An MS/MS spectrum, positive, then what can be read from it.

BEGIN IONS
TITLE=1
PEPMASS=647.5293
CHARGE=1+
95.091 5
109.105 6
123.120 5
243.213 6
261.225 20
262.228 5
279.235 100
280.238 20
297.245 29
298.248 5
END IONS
Level 4: C40H70O6 | [M+H]+. RT = 374 s.
Peak formulas, by exact mass: 297.245 C18H33O3+; 279.235 C18H31O2+; 261.225 C18H29O+; 243.213 C18H27+

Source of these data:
Organism: Mus musculus
Instrument: impact
Study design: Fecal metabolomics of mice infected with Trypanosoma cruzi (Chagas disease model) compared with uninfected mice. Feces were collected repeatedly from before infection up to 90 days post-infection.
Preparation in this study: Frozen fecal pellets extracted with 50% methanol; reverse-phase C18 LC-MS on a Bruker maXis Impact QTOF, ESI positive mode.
Run details: material: feces; infection phase: post; method: LC-MS C18 positive ESI, maXis Impact; treatment: Trypanosoma cruzi infection (CL+Luc); extract: 50% methanol; time: day 49 post-infection; health: Chagas disease (infected); latitude and longitude as deposited: 32.84 N, 117.26 W
Keywords: Chagas, fecal, Trypanosoma cruzi
